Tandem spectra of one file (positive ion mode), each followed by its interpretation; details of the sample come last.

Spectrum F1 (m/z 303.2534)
81.0706(60) C6H9+,83.0862(55) C6H11+,93.0705(22) C7H9+,95.0861(74) C7H11+,97.0654(15) C6H9O+,97.1017(71) C7H13+,99.0810(15) C6H11O+,107.0860(23) C8H11+ loss of C9H24O4,109.1016(42) C8H13+ loss of C9H22O4,111.1172(34) C8H15+ loss of C9H20O4,119.0859(22) C9H11+ loss of C8H24O4,121.1015(61) C9H13+ loss of C8H22O4,123.1172(24) C9H15+ loss of C8H20O4,133.1014(32) C10H13+ loss of C7H22O4,135.1171(64) C10H15+ loss of C7H20O4,137.0599(30),137.1327(17) C10H17+ loss of C7H18O4,139.1119(21) C9H15O+ loss of C8H20O3,147.1170(33) C11H15+ loss of C6H20O4,151.1482(17) C11H19+ loss of C6H16O4,153.1276(17) C10H17O+ loss of C7H18O3,161.1326(32) C12H17+ loss of C5H18O4,165.1276(16) C11H17O+ loss of C6H18O3,175.1483(15),217.1953(100) C16H25+ loss of CH10O4,235.2059(86) C16H27O+ loss of CH8O3,253.2163(35) C16H29O2+ loss of CH6O2,285.2429(17) C17H33O3+ loss of H2O
Assignment: C17H35O4+; most likely C17H34O4 as [M+H]+. No structure assigned. Retention time: 7.9 min.
Possible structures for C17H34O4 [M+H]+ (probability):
  methyl 10,16-dihydroxyhexadecanoate, COC(=O)CCCCCCCCC(O)CCCCCCO, p=28%
  methyl 9,16-dihydroxyhexadecanoate, COC(=O)CCCCCCCC(O)CCCCCCCO, p=14%
  methyl 7,16-dihydroxyhexadecanoate, COC(=O)CCCCCC(O)CCCCCCCCCO, p=4%
  methyl 8,16-dihydroxyhexadecanoate, COC(=O)CCCCCCC(O)CCCCCCCCO, p=3%
  other, p=51%

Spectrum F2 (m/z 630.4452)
103.0759(16) C5H11O2+,117.0914(11) C6H13O2+,131.0706(100) C6H11O3+,175.1328(4),189.1123(8) C9H17O4+,247.1546(2)
Assignment: C30H64NO12+; most likely C30H60O12 as [M+NH4]+. No structure assigned. Retention time: 7.7 min.
Possible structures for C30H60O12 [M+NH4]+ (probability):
  CC(O)COC(C)COC(C)COC(C)COC(C)COC(C)COC(C)COC(C)COC(C)COC(C)C(=O)O (in silico), p=17%
  CC(O)COC(C)COC(C)COC(C)COC(C)COC(C)COC(C)COC(C)COC(C)COCCC(=O)O, p=6%
  other, p=77%

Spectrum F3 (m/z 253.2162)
79.0549(38) C6H7+ loss of C10H22O2,81.0705(100) C6H9+ loss of C10H20O2,83.0861(65) C6H11+ loss of C10H18O2,91.0548(35) C7H7+ loss of C9H22O2,93.0705(54) C7H9+ loss of C9H20O2,95.0861(96) C7H11+ loss of C9H18O2,97.1018(73) C7H13+ loss of C9H16O2,99.0807(38) C6H11O+ loss of C10H18O,105.0705(42) C8H9+ loss of C8H20O2,107.0861(57) C8H11+ loss of C8H18O2,109.1017(73) C8H13+ loss of C8H16O2,119.0859(73) C9H11+ loss of C7H18O2,121.1015(67) C9H13+ loss of C7H16O2,123.1173(34) C9H15+ loss of C7H14O2,133.1015(71) C10H13+ loss of C6H16O2,135.1170(62) C10H15+ loss of C6H14O2,137.0964(35) C9H13O+ loss of C7H16O,147.1171(51),151.1120(35) C10H15O+ loss of C6H14O,161.1325(43),189.1639(87) C14H21+ loss of C2H8O2,207.1382(37),217.1595(30),217.1952(69) C16H25+ loss of 2 H2O,235.1332(59),235.1695(62),235.2057(50) C16H27O+ loss of H2O,253.2168(47) C16H29O2+ precursor
Assignment: Composition C16H29O2+; not identified further. Possibly an in-source product of F1. Retention time: 7.9 min.

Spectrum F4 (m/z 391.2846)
81.0705(5) C6H9+,95.0860(6) C7H11+,105.0703(4) C8H9+,107.0860(6) C8H11+,109.1016(4) C8H13+,119.0858(5) C9H11+,121.1015(4) C9H13+,133.1014(4) C10H13+,135.1170(4) C10H15+,145.1013(38) C11H13+,147.1169(8) C11H15+,149.1326(15) C11H17+,159.1170(6) C12H15+,161.1325(5) C12H17+,199.1482(10) C15H19+ loss of C9H20O4,201.1638(9) C15H21+ loss of C9H18O4,213.1638(9) C16H21+ loss of C8H18O4,215.1795(11) C16H23+ loss of C8H16O4,227.1437(4),227.1791(6) C17H23+ loss of C7H16O4,245.1538(5) C16H21O2+ loss of C8H18O2,259.1693(4) C17H23O2+ loss of C7H16O2,309.2576(100) C23H33+ loss of CH6O4,319.2421(9) C24H31+ loss of H8O4,327.2679(4) C23H35O+ loss of CH2O2 + H2O,337.2526(23) C24H33O+ loss of 3 H2O,355.2632(63) C24H35O2+ loss of 2 H2O,373.2738(27) C24H37O3+ loss of H2O
Assignment: Putatively 12-Ketolithocholic acid (C24H38O4, [M+H]+): CC(CCC(=O)O)C1CCC2C3CCC4CC(O)CCC4(C)C3CC(=O)C12C. Retention time: 8.1 min.

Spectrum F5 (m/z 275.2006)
79.0550(7) C6H7+ loss of C12H20O2,81.0706(15) C6H9+ loss of C12H18O2,83.0861(6) C6H11+ loss of C12H16O2,91.0548(18) C7H7+ loss of C11H20O2,93.0704(12) C7H9+ loss of C11H18O2,95.0861(16) C7H11+ loss of C11H16O2,105.0704(28) C8H9+ loss of C10H18O2,107.0860(11) C8H11+ loss of C10H16O2,109.1016(9) C8H13+ loss of C10H14O2,117.0703(7) C9H9+ loss of C9H18O2,119.0859(26) C9H11+ loss of C9H16O2,121.1015(9) C9H13+ loss of C9H14O2,131.0858(13) C10H11+ loss of C8H16O2,133.1014(33) C10H13+ loss of C8H14O2,135.0808(5) C9H11O+ loss of C9H16O,135.1171(6) C10H15+ loss of C8H12O2,145.1014(12) C11H13+ loss of C7H14O2,147.1170(22) C11H15+ loss of C7H12O2,149.0963(9) C10H13O+ loss of C8H14O,157.1013(7) C12H13+ loss of C6H14O2,159.1170(15) C12H15+ loss of C6H12O2,161.1328(9) C12H17+ loss of C6H10O2,173.1327(12) C13H17+ loss of C5H10O2,183.1168(5),239.1799(7) C18H23+ loss of 2 H2O,257.1901(14) C18H25O+ loss of H2O,257.2670(25),275.2006(100) C18H27O2+ precursor
Assignment: Composition C18H27O2+; not identified further. Retention time: 8.0 min.

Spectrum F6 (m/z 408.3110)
81.0705(3) C6H9+,95.0861(4) C7H11+,107.0860(5) C8H11+,109.1016(4) C8H13+,119.0858(3) C9H11+,121.1015(3) C9H13+,133.1014(3) C10H13+,145.1012(29) C11H13+,147.1169(5) C11H15+,149.1326(11) C11H17+,159.1169(4) C12H15+,161.1325(4) C12H17+,163.1480(3) C12H19+,199.1482(7) C15H19+,201.1638(6) C15H21+,213.1638(6) C16H21+ loss of C8H21NO4,215.1795(9) C16H23+ loss of C8H19NO4,227.1793(4),245.1537(5),255.1743(4),259.1694(3),309.2577(100) C23H33+ loss of CH9NO4,319.2419(8),327.2684(4),337.2526(27) C24H33O+ loss of H9NO3,355.2632(78) C24H35O2+ loss of 2 H2O + NH3,373.2738(75) C24H37O3+ loss of H2O + NH3,391.2843(20) C24H39O4+ loss of NH3
Assignment: Formula C24H38O4, ion [M+NH4]+. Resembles 12-Ketolithocholic acid (CC(CCC(=O)O)C1CCC2C3CCC4CC(O)CCC4(C)C3CC(=O)C12C) but not peak for peak; possibly an isomer. Retention time: 8.1 min.

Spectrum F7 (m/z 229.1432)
79.0549(4),81.0706(20) C6H9+ loss of C6H12O4,83.0862(7) C6H11+ loss of C6H10O4,85.0653(4),91.0548(11) C7H7+ loss of C5H14O4,93.0704(7) C7H9+ loss of C5H12O4,95.0861(10) C7H11+ loss of C5H10O4,97.0655(4) C6H9O+ loss of C6H12O3,99.0812(4),105.0704(9) C8H9+ loss of C4H12O4,107.0859(6) C8H11+ loss of C4H10O4,109.1017(99) C8H13+ loss of C4H8O4,111.0810(5) C7H11O+ loss of C5H10O3,113.0598(3),119.0859(18) C9H11+ loss of C3H10O4,121.1015(8) C9H13+ loss of C3H8O4,123.1172(11) C9H15+ loss of C3H6O4,133.1014(6) C10H13+ loss of C2H8O4,137.0962(7) C9H13O+ loss of C3H8O3,147.1170(52) C11H15+ loss of CH6O4,155.1067(12) C9H15O2+ loss of C3H6O2,157.1014(10) C12H13+ loss of H8O4,165.1276(25) C11H17O+ loss of CH2O2 + H2O,173.1174(27) C9H17O3+ loss of C3H4O,175.1118(11) C12H15O+ loss of 3 H2O,193.1227(6) C12H17O2+ loss of 2 H2O,211.1318(5),229.1434(100) C12H21O4+ precursor
Assignment: Composition C12H21O4+; not identified further. Retention time: 8.0 min.

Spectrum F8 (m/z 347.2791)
79.0549(9) C6H7+,81.0705(67) C6H9+,83.0862(9) C6H11+,93.0704(16) C7H9+,95.0861(61) C7H11+,97.1017(10) C7H13+,107.0860(15) C8H11+,109.1016(33) C8H13+,113.0965(9) C7H13O+,121.0287(12),121.1015(26) C9H13+,123.1171(30) C9H15+,131.0858(10) C10H11+,133.1014(12) C10H13+,135.1170(15) C10H15+,137.1326(18) C10H17+,139.1119(14) C9H15O+,147.1170(12) C11H15+,149.0962(8) C10H13O+ loss of C9H26O4,149.1327(13) C11H17+ loss of C8H22O5,159.1169(9) C12H15+ loss of C7H24O5,173.1322(13) C13H17+ loss of C6H22O5,243.2109(17) C18H27+ loss of CH12O5,261.2215(32) C18H29O+ loss of CH10O4,279.2319(100) C18H31O2+ loss of CH8O3,287.1982(44),293.2475(30) C19H33O2+ loss of 3 H2O,311.2580(25) C19H35O3+ loss of 2 H2O
Assignment: C19H39O5+; most likely C19H38O5 as [M+H]+. No structure assigned. Retention time: 7.9 min.
Possible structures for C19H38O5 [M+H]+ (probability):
  methyl 9,10,18-trihydroxyoctadecanoate, COC(=O)CCCCCCCC(O)C(O)CCCCCCCCO, p=4%
  9,18-dihydroxy-10-methoxyoctadecanoic acid, COC(CCCCCCCCO)C(O)CCCCCCCC(=O)O, p=4%
  10,18-dihydroxy-9-methoxyoctadecanoic acid, COC(CCCCCCCC(=O)O)C(O)CCCCCCCCO, p=4%
  other, p=88%

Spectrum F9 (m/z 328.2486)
79.0549(91) C6H7+,81.0705(59) C6H9+,83.0861(26) C6H11+,91.0547(46) C7H7+,93.0704(100) C7H9+,95.0496(25) C6H7O+,95.0860(57) C7H11+,97.1016(26) C7H13+,105.0703(40) C8H9+,107.0859(48) C8H11+,109.1015(76) C8H13+,111.0808(11) C7H11O+,117.0701(11) C9H9+,119.0858(51) C9H11+,121.1014(77) C9H13+,123.1170(10) C9H15+,125.0963(24) C8H13O+,131.0856(18) C10H11+ loss of C8H23NO4,133.1013(41) C10H13+ loss of C8H21NO4,135.1169(11) C10H15+ loss of C8H19NO4,137.0961(29) C9H13O+ loss of C9H21NO3,145.1012(19) C11H13+ loss of C7H21NO4,147.1168(26) C11H15+ loss of C7H19NO4,155.1066(27) C9H15O2+ loss of C9H19NO2,159.1168(16) C12H15+ loss of C6H19NO4,161.1325(15) C12H17+ loss of C6H17NO4,173.1176(48) C9H17O3+ loss of C9H17NO,275.2004(30) C18H27O2+ loss of 2 H2O + NH3
Assignment: Composition C18H34NO4+; not identified further. Retention time: 7.7 min.

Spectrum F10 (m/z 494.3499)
81.0705(2),85.0291(67) C4H5O2+,95.0861(3),109.1017(2),111.0444(2),121.0287(1),123.0444(49) C7H7O2+,137.0596(2),144.1020(5) C7H14NO2+,149.0598(3),163.0756(3) C10H11O2+,305.2477(4) C20H33O2+ loss of C8H15NO4,333.2426(38) C21H33O3+ loss of C7H15NO3,365.2296(1),435.2744(8) C25H39O6+ loss of C3H9N,441.3379(2),476.3578(4),494.3487(100) C28H48NO6+ precursor
Assignment: Level 3: CAR 21:4;O2 | C28H47NO6 | [M+H]+. Retention time: 7.9 min.

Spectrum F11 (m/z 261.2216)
79.0549(10) C6H7+ loss of C12H22O,81.0706(19) C6H9+ loss of C12H20O,83.0861(4) C6H11+ loss of C12H18O,91.0548(11) C7H7+ loss of C11H22O,93.0705(20) C7H9+ loss of C11H20O,95.0861(20) C7H11+ loss of C11H18O,105.0705(8) C8H9+ loss of C10H20O,107.0861(14) C8H11+ loss of C10H18O,109.1016(11) C8H13+ loss of C10H16O,117.0701(4) C9H9+ loss of C9H20O,119.0860(12) C9H11+ loss of C9H18O,121.1015(30) C9H13+ loss of C9H16O,131.0858(12) C10H11+ loss of C8H18O,133.1015(15) C10H13+ loss of C8H16O,135.1171(23) C10H15+ loss of C8H14O,145.1012(11) C11H13+ loss of C7H16O,147.1169(17) C11H15+ loss of C7H14O,149.0961(4) C10H13O+ loss of C8H16,149.1329(11) C11H17+ loss of C7H12O,159.1171(9) C12H15+ loss of C6H14O,161.1327(15) C12H17+ loss of C6H12O,163.1480(6) C12H19+ loss of C6H10O,173.1329(10) C13H17+ loss of C5H12O,175.1482(6) C13H19+ loss of C5H10O,187.1481(7) C14H19+ loss of C4H10O,201.1638(4) C15H21+ loss of C3H8O,243.2110(31) C18H27+ loss of H2O,261.2213(100) C18H29O+ precursor
Assignment: Composition C18H29O+; not identified further. Retention time: 8.0 min.

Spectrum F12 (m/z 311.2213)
79.0549(20) C6H7+,81.0705(35) C6H9+,83.0862(22) C6H11+,85.0654(31) C5H9O+,91.0548(16) C7H7+,93.0704(31) C7H9+,95.0497(15) C6H7O+,95.0860(22) C7H11+,97.1017(38) C7H13+,99.0808(12) C6H11O+,105.0703(15) C8H9+,107.0860(31) C8H11+,109.1016(19) C8H13+,119.0858(13) C9H11+ loss of C9H20O4,121.1014(24) C9H13+ loss of C9H18O4,125.0963(49) C8H13O+ loss of C10H18O3,131.0857(16) C10H11+ loss of C8H20O4,133.1013(17) C10H13+ loss of C8H18O4,145.1012(13) C11H13+ loss of C7H18O4,147.1169(17) C11H15+ loss of C7H16O4,149.0962(20) C10H13O+ loss of C8H18O3,163.1118(25) C11H15O+ loss of C7H16O3,173.1323(15),189.1123(34) C9H17O4+ loss of C9H14,191.1431(18) C13H19O+ loss of C5H12O3,257.1900(13) C18H25O+ loss of 3 H2O,275.2005(100) C18H27O2+ loss of 2 H2O,293.2110(66) C18H29O3+ loss of H2O
Assignment: Composition C18H31O4+; not identified further. Retention time: 7.7 min.

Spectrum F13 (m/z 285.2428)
79.0549(21) C6H7+,81.0705(84) C6H9+,83.0862(68) C6H11+,91.0548(17) C7H7+ loss of C10H26O3,93.0704(34) C7H9+ loss of C10H24O3,95.0861(100) C7H11+ loss of C10H22O3,97.0653(17) C6H9O+ loss of C11H24O2,97.1017(73) C7H13+ loss of C10H20O3,99.0809(15) C6H11O+ loss of C11H22O2,105.0703(17) C8H9+ loss of C9H24O3,107.0860(34) C8H11+ loss of C9H22O3,109.1016(55) C8H13+ loss of C9H20O3,111.1172(32) C8H15+ loss of C9H18O3,119.0858(28) C9H11+ loss of C8H22O3,121.1015(67) C9H13+ loss of C8H20O3,123.1171(28) C9H15+ loss of C8H18O3,133.1014(43) C10H13+ loss of C7H20O3,135.1170(67) C10H15+ loss of C7H18O3,137.1326(17) C10H17+ loss of C7H16O3,139.1119(20) C9H15O+ loss of C8H18O2,147.1169(40) C11H15+ loss of C6H18O3,149.1326(16) C11H17+ loss of C6H16O3,153.1275(16) C10H17O+ loss of C7H16O2,161.1326(36),165.1275(16),175.1482(16),217.1952(79) C16H25+ loss of CH8O3,235.2057(51) C16H27O+ loss of CH6O2
Assignment: Composition C17H33O3+; not identified further. Retention time: 7.9 min.

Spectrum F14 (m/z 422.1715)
206.0838(4),235.0867(2),263.0816(100) C16H11N2O2+ loss of C7H13NO3,281.0922(53) C16H13N2O3+ loss of C7H11NO2,309.0870(81) C17H13N2O4+ loss of C6H11NO,376.1658(12) C22H22N3O3+ loss of CH2O2,404.1610(5) C23H22N3O4+ loss of H2O,422.1711(54) C23H24N3O5+ precursor
Assignment: C23H24N3O5+; most likely C23H23N3O5 as [M+H]+. No structure assigned. Retention time: 7.8 min.
Possible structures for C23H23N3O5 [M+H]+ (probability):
  CC(C)CC(NC(=O)c1cc2c([nH]c3ccccc32)c(-c2ccc(CO)o2)n1)C(=O)O (in silico), p=11%
  CCC(C)C(NC(=O)c1cc2c([nH]c3ccccc32)c(-c2ccc(CO)o2)n1)C(=O)O (in silico), p=8%
  other, p=81%

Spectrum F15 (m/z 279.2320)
79.0549(15) C6H7+,81.0706(91) C6H9+ loss of C12H22O2,83.0862(15) C6H11+ loss of C12H20O2,85.1019(11) C6H13+ loss of C12H18O2,91.0549(13) C7H7+ loss of C11H24O2,93.0705(29) C7H9+ loss of C11H22O2,95.0861(100) C7H11+ loss of C11H20O2,99.0809(11) C6H11O+ loss of C12H20O,105.0706(11) C8H9+ loss of C10H22O2,107.0861(27) C8H11+ loss of C10H20O2,109.1017(49) C8H13+ loss of C10H18O2,113.0966(13) C7H13O+ loss of C11H18O,119.0859(16) C9H11+ loss of C9H20O2,121.1016(40) C9H13+ loss of C9H18O2,123.1172(21) C9H15+ loss of C9H16O2,127.1120(30) C8H15O+ loss of C10H16O,131.0858(13) C10H11+ loss of C8H20O2,133.1016(20) C10H13+ loss of C8H18O2,135.1171(31) C10H15+ loss of C8H16O2,137.1327(15) C10H17+ loss of C8H14O2,145.1015(11) C11H13+ loss of C7H18O2,147.1171(16) C11H15+ loss of C7H16O2,149.1328(18) C11H17+ loss of C7H14O2,173.1327(14),219.0574(13),243.2111(15) C18H27+ loss of 2 H2O,261.2216(24) C18H29O+ loss of H2O,279.2318(89) C18H31O2+ precursor
Assignment: Composition C18H31O2+; not identified further. Retention time: 7.8 min.

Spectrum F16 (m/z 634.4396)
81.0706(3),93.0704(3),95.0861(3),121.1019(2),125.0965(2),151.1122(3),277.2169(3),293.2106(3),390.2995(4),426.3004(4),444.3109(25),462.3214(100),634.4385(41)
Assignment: Not annotated. Retention time: 8.0 min.

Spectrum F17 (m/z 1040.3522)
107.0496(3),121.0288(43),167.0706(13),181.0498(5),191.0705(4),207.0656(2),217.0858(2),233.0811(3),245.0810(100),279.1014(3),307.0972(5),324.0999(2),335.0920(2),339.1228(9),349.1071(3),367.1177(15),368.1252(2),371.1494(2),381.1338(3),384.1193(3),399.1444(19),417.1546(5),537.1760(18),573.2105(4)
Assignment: Not annotated. Retention time: 7.7 min.

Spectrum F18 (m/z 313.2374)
79.0549(42) C6H7+,81.0706(85) C6H9+,83.0862(31) C6H11+,91.0548(24) C7H7+,93.0705(70) C7H9+,95.0861(100) C7H11+,105.0340(24) C7H5O+,105.0704(24) C8H9+,107.0860(70) C8H11+,109.1017(49) C8H13+,111.0808(20) C7H11O+,119.0859(32) C9H11+ loss of C9H22O4,121.1015(77) C9H13+ loss of C9H20O4,131.0858(25) C10H11+ loss of C8H22O4,133.1014(37) C10H13+ loss of C8H20O4,135.1170(64) C10H15+ loss of C8H18O4,145.1014(21) C11H13+ loss of C7H20O4,147.1170(37) C11H15+ loss of C7H18O4,149.1327(47) C11H17+ loss of C7H16O4,159.1169(21) C12H15+ loss of C6H18O4,161.1326(22) C12H17+ loss of C6H16O4,173.1326(62),187.1484(22),191.1432(19),209.1537(22) C13H21O2+ loss of C5H12O2,259.2057(26) C18H27O+ loss of 3 H2O,277.2162(97) C18H29O2+ loss of 2 H2O,295.2263(21) C18H31O3+ loss of H2O
Assignment: Composition C18H33O4+; not identified further. Retention time: 7.8 min.

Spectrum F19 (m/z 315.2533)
79.0549(10) C6H7+,81.0705(71) C6H9+,83.0862(12) C6H11+,85.0654(8) C5H9O+,93.0704(17) C7H9+,95.0861(78) C7H11+,97.1017(12) C7H13+,105.0703(7) C8H9+,107.0860(16) C8H11+,109.1016(51) C8H13+,119.0859(10) C9H11+ loss of C9H24O4,121.1015(28) C9H13+ loss of C9H22O4,123.1171(28) C9H15+ loss of C9H20O4,131.0857(7) C10H11+ loss of C8H24O4,133.1013(13) C10H13+ loss of C8H22O4,135.1170(21) C10H15+ loss of C8H20O4,137.1326(13) C10H17+ loss of C8H18O4,145.1013(8) C11H13+ loss of C7H22O4,147.1169(16) C11H15+ loss of C7H20O4,149.1326(11) C11H17+ loss of C7H18O4,161.1326(17) C12H17+ loss of C6H18O4,165.1275(8) C11H17O+ loss of C7H18O3,173.1327(9) C13H17+ loss of C5H18O4,179.1431(7),243.2109(16) C18H27+ loss of H8O4,261.2214(42) C18H29O+ loss of 3 H2O,279.2319(100) C18H31O2+ loss of 2 H2O,297.2425(18) C18H33O3+ loss of H2O
Assignment: C18H35O4+; most likely C18H34O4 as [M+H]+. No structure assigned. Retention time: 7.9 min.
Possible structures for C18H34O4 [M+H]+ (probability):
  18-hydroxy-(9,10)-epoxy-octadecanoate, O=C(O)CCCCCCCC1OC1CCCCCCCCO, p=10%
  other, p=90%

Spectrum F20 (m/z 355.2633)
81.0705(6) C6H9+,93.0705(4),95.0861(6) C7H11+,105.0704(3),107.0861(7) C8H11+,109.1017(6) C8H13+,119.0858(4) C9H11+,121.1015(4) C9H13+,133.1014(4) C10H13+,135.1170(4),145.1013(48) C11H13+,147.1170(7) C11H15+,149.1326(18) C11H17+,159.1170(6) C12H15+ loss of C12H20O2,161.1327(5) C12H17+ loss of C12H18O2,163.1484(4) C12H19+ loss of C12H16O2,185.1325(3),199.1483(9) C15H19+ loss of C9H16O2,201.1639(6) C15H21+ loss of C9H14O2,213.1638(8) C16H21+ loss of C8H14O2,215.1795(6) C16H23+ loss of C8H12O2,227.1792(5) C17H23+ loss of C7H12O2,245.1536(6) C16H21O2+ loss of C8H14,259.1692(3),309.2578(100) C23H33+ loss of CH2O2,319.2433(4) C24H31+ loss of 2 H2O,337.2528(16) C24H33O+ loss of H2O,355.2634(78) C24H35O2+ precursor
Assignment: Composition C24H35O2+; not identified further. Possibly formed in the source. Retention time: 8.1 min.

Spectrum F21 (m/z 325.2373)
79.0549(14) C6H7+,81.0706(27) C6H9+,83.0862(17) C6H11+,91.0548(13) C7H7+,93.0705(19) C7H9+,95.0497(18) C6H7O+,95.0861(31) C7H11+,97.1018(18) C7H13+,99.0810(28) C6H11O+,107.0861(21) C8H11+,109.1017(27) C8H13+,119.0859(13) C9H11+,121.1016(12) C9H13+,123.0808(13) C8H11O+,125.0964(21) C8H13O+,133.1015(15) C10H13+ loss of C9H20O4,137.0963(11) C9H13O+ loss of C10H20O3,139.1119(18) C9H15O+ loss of C10H18O3,151.1119(26) C10H15O+ loss of C9H18O3,155.1069(15) C9H15O2+ loss of C10H18O2,163.1118(27) C11H15O+ loss of C8H18O3,165.0913(12) C10H13O2+ loss of C9H20O2,177.1275(14) C12H17O+ loss of C7H16O3,193.1225(12) C12H17O2+ loss of C7H16O2,275.2007(41) C18H27O2+ loss of CH6O2,293.2113(100) C18H29O3+ loss of CH4O,307.2269(22) C19H31O3+ loss of H2O,325.2364(21) C19H33O4+ precursor
Assignment: C19H33O4+; most likely C19H32O4 as [M+H]+. No structure assigned. Retention time: 8.1 min.

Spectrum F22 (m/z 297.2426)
79.0549(13) C6H7+,81.0705(89) C6H9+,83.0861(18) C6H11+,85.0654(11) C5H9O+,91.0548(8) C7H7+,93.0704(22) C7H9+,95.0861(100) C7H11+,97.1017(14) C7H13+,105.0703(10) C8H9+ loss of C10H24O3,107.0860(22) C8H11+ loss of C10H22O3,109.1016(63) C8H13+ loss of C10H20O3,119.0858(12) C9H11+ loss of C9H22O3,121.1015(30) C9H13+ loss of C9H20O3,123.1171(31) C9H15+ loss of C9H18O3,131.0858(9) C10H11+ loss of C8H22O3,133.1014(15) C10H13+ loss of C8H20O3,135.1170(25) C10H15+ loss of C8H18O3,137.1326(14) C10H17+ loss of C8H16O3,145.1012(8) C11H13+ loss of C7H20O3,147.1169(18) C11H15+ loss of C7H18O3,149.1326(11) C11H17+ loss of C7H16O3,161.1325(18) C12H17+ loss of C6H16O3,173.1327(10),179.1432(8) C12H19O+ loss of C6H14O2,243.2108(15) C18H27+ loss of 3 H2O,261.2214(35) C18H29O+ loss of 2 H2O,279.2318(86) C18H31O2+ loss of H2O,297.2424(25) C18H33O3+ precursor
Assignment: Composition C18H33O3+; not identified further. Retention time: 7.9 min.

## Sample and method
Sample origin: Mus musculus
Mass spectrometer: Q Exactive
Study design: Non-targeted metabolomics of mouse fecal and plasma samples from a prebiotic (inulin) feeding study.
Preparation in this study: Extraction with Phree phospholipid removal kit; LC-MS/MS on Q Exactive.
Extract: Phree phospholipid removal kit
Treatment: inulin prebiotic
Title: Plasma and Fecal Samples
MassIVE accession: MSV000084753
